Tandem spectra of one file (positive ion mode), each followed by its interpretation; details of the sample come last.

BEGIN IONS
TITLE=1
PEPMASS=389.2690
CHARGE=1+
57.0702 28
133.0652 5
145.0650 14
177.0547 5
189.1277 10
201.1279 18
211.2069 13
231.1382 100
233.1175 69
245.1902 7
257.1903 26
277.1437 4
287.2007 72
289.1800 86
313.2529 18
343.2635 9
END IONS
The ion is C24H37O4+. Confidence 0.95. Retention 442 s.
Assigned peaks: 343.2635: C23H35O2+ (loss of CH2O2); 313.2529: C22H33O+ (loss of C2H4O3); 289.1800: C18H25O3+; 287.2007: C19H27O2+; 277.1437: C16H21O4+; 257.1903: C18H25O+; 245.1902: C17H25O+; 233.1175: C14H17O3+; 231.1382: C15H19O2+; 211.2069: C14H27O+; 201.1279: C14H17O+; 189.1277: C13H17O+; 177.0547: C10H9O3+; 145.0650: C10H9O+; 133.0652: C9H9O+; 57.0702: C4H9+

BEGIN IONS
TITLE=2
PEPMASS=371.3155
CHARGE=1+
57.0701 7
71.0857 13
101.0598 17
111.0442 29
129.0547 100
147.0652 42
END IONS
Di(2-ethylhexyl) adipate, C22H42O4, [M+H]+, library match (level 2). SMILES CCCCC(CC)COC(=O)CCCCC(=O)OCC(CC)CCCC. Class: Lipids and lipid-like molecules > Fatty Acyls. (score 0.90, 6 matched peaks). Retention 443 s.
Assigned peaks: 147.0652: C6H11O4+; 129.0547: C6H9O3+; 111.0442: C6H7O2+; 101.0598: C5H9O2+; 71.0857: C5H11+; 57.0701: C4H9+ (*CCCC)

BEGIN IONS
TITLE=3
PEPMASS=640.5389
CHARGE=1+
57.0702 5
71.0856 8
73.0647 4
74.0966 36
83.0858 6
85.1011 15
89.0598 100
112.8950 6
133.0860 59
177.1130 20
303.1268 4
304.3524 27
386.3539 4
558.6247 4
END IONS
The ion is C34H74NO9+. Likely class: Organooxygen compounds. Confidence 0.98. Retention 444 s.
Assigned peaks: 85.1011: C6H13+; 83.0858: C6H11+; 73.0647: C4H9O+; 71.0856: C5H11+; 57.0702: C4H9+

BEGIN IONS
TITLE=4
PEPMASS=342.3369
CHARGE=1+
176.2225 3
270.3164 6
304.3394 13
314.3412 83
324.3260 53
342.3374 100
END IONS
Ion C21H44NO2+, likely [M+H]+ of C21H43NO2; structure open. Confidence 0.88. Retention 444 s.
Assigned peaks: 342.3374: C21H44NO2+ (precursor); 324.3260: C21H42NO+ (loss of H2O); 314.3412: C20H44NO+ (loss of CO); 270.3164: C18H40N+ (loss of C3H4O2)

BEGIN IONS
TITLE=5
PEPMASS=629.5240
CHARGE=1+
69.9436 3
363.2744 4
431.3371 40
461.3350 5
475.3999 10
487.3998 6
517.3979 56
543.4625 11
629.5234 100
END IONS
Not annotated. Retention 444 s.

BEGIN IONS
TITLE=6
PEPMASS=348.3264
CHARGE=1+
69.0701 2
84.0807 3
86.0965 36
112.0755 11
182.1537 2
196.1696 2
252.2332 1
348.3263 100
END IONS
The ion is C23H42NO+. Likely class: Piperidines. Confidence 1.00. Retention 448 s.
Assigned peaks: 348.3263: C23H42NO+ (precursor); 252.2332: C16H30NO+ (loss of C7H12); 196.1696: C12H22NO+; 182.1537: C11H20NO+; 112.0755: C6H10NO+; 86.0965: C5H12N+; 84.0807: C5H10N+; 69.0701: C5H9+

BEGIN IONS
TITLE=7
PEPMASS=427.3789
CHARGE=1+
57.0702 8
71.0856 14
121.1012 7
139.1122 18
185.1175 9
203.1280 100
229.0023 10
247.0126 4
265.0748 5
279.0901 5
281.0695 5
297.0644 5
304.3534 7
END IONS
Ion C26H51O4+, likely [M+H]+ of C26H50O4; structure open. Likely class: Fatty Acyls. Confidence 0.99. Retention 448 s.
Ranked candidates for C26H50O4 [M+H]+: Dioctyl sebacate, CCCCCCCCOC(=O)CCCCCCCCC(=O)OCCCCCCCC (23%); bis (2ethylhexyl) sebacate, CCCCC(CC)COC(=O)CCCCCCCCC(=O)OCC(CC)CCCC (17%); bis(2,2,4-trimethylpentyl) decanedioate, CC(C)CC(C)(C)COC(=O)CCCCCCCCC(=O)OCC(C)(C)CC(C)C (6%); bis(6-methylheptyl) decanedioate, CC(C)CCCCCOC(=O)CCCCCCCCC(=O)OCCCCCC(C)C (5%); bis(2-propylpentyl) decanedioate, CCCC(CCC)COC(=O)CCCCCCCCC(=O)OCC(CCC)CCC (3%); not listed (46%)
Assigned peaks: 203.1280: C10H19O4+; 185.1175: C10H17O3+; 139.1122: C9H15O+; 121.1012: C9H13+; 71.0856: C5H11+; 57.0702: C4H9+

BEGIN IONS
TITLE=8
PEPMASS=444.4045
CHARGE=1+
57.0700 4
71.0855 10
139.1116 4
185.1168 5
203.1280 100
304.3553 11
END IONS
Ion C26H54NO4+, likely [M+NH4]+ of C26H50O4; structure open. Likely class: Fatty Acyls. Confidence 0.97. Retention 449 s.
Ranked candidates for C26H50O4 [M+NH4]+: Dioctyl sebacate, CCCCCCCCOC(=O)CCCCCCCCC(=O)OCCCCCCCC (13%); bis(2,2,4-trimethylpentyl) decanedioate, CC(C)CC(C)(C)COC(=O)CCCCCCCCC(=O)OCC(C)(C)CC(C)C (7%); bis(6-methylheptyl) decanedioate, CC(C)CCCCCOC(=O)CCCCCCCCC(=O)OCCCCCC(C)C (6%); bis (2ethylhexyl) sebacate, CCCCC(CC)COC(=O)CCCCCCCCC(=O)OCC(CC)CCCC (6%); bis(2-propylpentyl) decanedioate, CCCC(CCC)COC(=O)CCCCCCCCC(=O)OCC(CCC)CCC (3%); not listed (65%)
Assigned peaks: 203.1280: C10H19O4+; 185.1168: C10H17O3+; 139.1116: C9H15O+; 71.0855: C5H11+; 57.0700: C4H9+

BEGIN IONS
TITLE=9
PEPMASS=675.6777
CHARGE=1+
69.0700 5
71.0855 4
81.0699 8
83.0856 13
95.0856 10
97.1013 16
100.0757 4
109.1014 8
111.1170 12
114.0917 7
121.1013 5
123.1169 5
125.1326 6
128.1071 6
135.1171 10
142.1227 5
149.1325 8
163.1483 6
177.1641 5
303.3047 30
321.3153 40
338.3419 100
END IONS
The ion is C44H87N2O2+. Likely class: Fatty Acyls. Confidence 0.99. Retention 449 s.
Assigned peaks: 338.3419: C22H44NO+; 321.3153: C22H41O+; 303.3047: C22H39+; 177.1641: C13H21+; 163.1483: C12H19+; 149.1325: C11H17+; 142.1227: C8H16NO+; 135.1171: C10H15+; 128.1071: C7H14NO+; 125.1326: C9H17+; 123.1169: C9H15+; 121.1013: C9H13+; 114.0917: C6H12NO+; 111.1170: C8H15+; 109.1014: C8H13+; 100.0757: C5H10NO+; 97.1013: C7H13+; 95.0856: C7H11+; 83.0856: C6H11+; 81.0699: C6H9+; 71.0855: C5H11+; 69.0700: C5H9+

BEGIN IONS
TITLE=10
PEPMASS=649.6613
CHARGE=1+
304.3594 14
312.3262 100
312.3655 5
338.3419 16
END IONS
The ion is C42H85N2O2+. Likely class: Fatty Acyls. Confidence 0.94. Retention 450 s.
Assigned peaks: 338.3419: C22H44NO+; 312.3262: C20H42NO+

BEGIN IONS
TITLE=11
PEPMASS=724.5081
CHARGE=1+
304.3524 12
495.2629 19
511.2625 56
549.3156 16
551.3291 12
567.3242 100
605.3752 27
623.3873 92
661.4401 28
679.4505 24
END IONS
Unknown. Retention 450 s.

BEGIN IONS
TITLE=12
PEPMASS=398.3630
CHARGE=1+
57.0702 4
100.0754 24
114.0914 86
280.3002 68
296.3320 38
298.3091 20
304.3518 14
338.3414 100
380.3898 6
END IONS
Ion C24H48NO3+, likely [M+H]+ of C24H47NO3; structure open. Likely class: Carboxylic acids and derivatives. Confidence 0.83. Retention 451 s.
Assigned peaks: 338.3414: C22H44NO+ (loss of C2H4O2); 298.3091: C19H40NO+; 296.3320: C20H42N+; 280.3002: C19H38N+; 114.0914: C6H12NO+; 100.0754: C5H10NO+; 57.0702: C4H9+

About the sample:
Sample origin: Komagataella phaffii
Mass spectrometer: Q Exactive HF
Method: 2D HILIC-RP LC-MS/MS, positive mode, Q Exactive HF, data-dependent
Material: yeast cells lipid extract
Project: Komagataella phaffii lipids 2D RP HILIC
